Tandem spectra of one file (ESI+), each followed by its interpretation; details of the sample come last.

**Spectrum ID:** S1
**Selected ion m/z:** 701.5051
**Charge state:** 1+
85.100   198
89.058   445
133.085   893 "C6H13O3+"
141.163   515 "C10H21+"
175.096   162 "C8H15O4+"
177.112   660 "C8H17O4+"
178.114   173
219.122   123 "C10H19O5+"
221.137   280 "C10H21O5+"
265.163   133 "C12H25O6+"
309.188   180
503.307   1000 "C22H47O12+"
504.306   271
505.320   129
543.333   433
561.343   130
698.433   135
701.507   447 "C35H73O13+ (precursor)"
Assignment: Likely formula C35H72O13 ([M+H]+, ion C35H73O13+). Class: Organooxygen compounds. Confidence 0.91. RT = 361 s

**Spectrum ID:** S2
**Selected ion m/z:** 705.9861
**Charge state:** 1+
87.043   61 "C4H7O2+"
89.059   249 "C4H9O2+"
117.090   151 "C6H13O2+"
133.086   231 "C6H13O3+"
166.128   70
175.132   117 "C9H19O3+"
177.112   246
221.138   118
233.174   61 "C13H21N4+"
243.151   74
265.163   72
675.458   69
697.470   132
697.977   146
698.475   60
703.503   181
704.007   64
705.986   1000 "C18H21BrF3KN5O14+ (precursor)"
Assignment: C18H21BrF3KN5O14+ fits the precursor and fragments; [M+K]+ of C18H21BrF3N5O14. Structure not assigned. RT = 475 s

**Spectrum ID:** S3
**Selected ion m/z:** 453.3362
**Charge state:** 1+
119.087   36
139.074   29
163.109   59
175.111   47 "C12H15O+"
189.163   53 "C14H21+"
205.157   211 "C14H21O+"
215.141   115
229.158   191 "C16H21O+"
230.160   31
231.174   39 "C16H23O+"
233.154   249 "C15H21O2+"
234.159   53
243.175   42 "C17H23O+"
247.169   92 "C16H23O2+"
435.323   129 "C30H43O2+ (H2O lost)"
436.341   56
437.347   58
453.336   1000 "C30H45O3+ (precursor)"
Assignment: The ion is C30H45O3+. Confidence 1.00. RT = 410 s

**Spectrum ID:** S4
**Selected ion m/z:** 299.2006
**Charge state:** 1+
129.068   104
133.099   222
141.069   198 "C11H9+"
155.084   136
156.087   154
171.119   104
173.131   125
180.099   94
183.110   120
188.043   97
197.139   214
199.094   86
211.150   337
253.195   1000 "C19H25+ (CH2O2 lost)"
254.202   345 "C19H26+•"
271.204   86 "C19H27O+ (CO lost)"
287.169   97
299.197   423 "C20H27O2+ (precursor)"
Assignment: The ion is C20H27O2+. Confidence 0.99. RT = 320 s.
Candidates, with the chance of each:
  CC(C)c1ccc2c(c1)C(O)CC1C(C)(C(=O)O)CCCC21C as [M+H-H2O]+ (19%)
  CC(C)c1ccc2c(c1)CCC1C(C)(C(=O)O)CCC(O)C21C as [M+H-H2O]+ (4%)
  CC(C)c1ccc2c(c1)CC1OC(=O)C3(C)CCCC2(C)C13 as [M+H]+ (4%)
  none of these (73%)

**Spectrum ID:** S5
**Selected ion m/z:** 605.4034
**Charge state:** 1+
81.071   51
83.085   65 "C6H11+"
151.113   65
168.091   61
192.139   61
309.224   55
407.335   98 "C22H47O6+"
425.340   1000 "C29H45O2+"
426.342   285
427.351   121
435.275   117
435.758   54
436.789   51
443.349   66 "C29H47O3+"
480.291   61
587.392   72 "C35H55O7+ (H2O lost)"
603.369   58
605.408   434 "C35H57O8+ (precursor)"
Assignment: The ion is C35H57O8+. Confidence 0.92. RT = 353 s

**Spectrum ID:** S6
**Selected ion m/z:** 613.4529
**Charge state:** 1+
85.101   255 "C6H13+"
89.059   642 "C4H9O2+"
99.116   142 "C7H15+"
103.075   93 "C5H11O2+"
133.085   971 "C6H13O3+"
141.165   545
177.111   846
178.110   105
199.205   110 "C13H27O+"
221.141   166
265.164   251 "C12H25O6+"
397.241   199 "C18H37O9+"
415.254   1000 "C18H39O10+"
416.257   371
455.288   494
456.286   154
473.294   245 "C21H45O11+"
613.451   515 "C31H65O11+ (precursor)"
Assignment: Likely formula C31H64O11 ([M+H]+, ion C31H65O11+). Class: Organooxygen compounds. Confidence 0.93. RT = 362 s

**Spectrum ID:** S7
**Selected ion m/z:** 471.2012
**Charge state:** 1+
101.059   52 "C5H9O2+"
130.037   44
133.064   52 "C9H9O+"
137.056   55
147.044   60 "C9H7O2+"
149.068   39
161.059   90 "C10H9O2+"
161.091   35
162.067   147 "C10H10O2+•"
179.085   41 "C14H11+"
229.084   36
231.138   40 "C15H19O2+"
235.071   68
267.128   34
309.148   1000 "C20H21O3+"
310.153   165
311.155   61
468.259   49
Assignment: The ion is C26H31O8+. Confidence 0.96. RT = 226 s
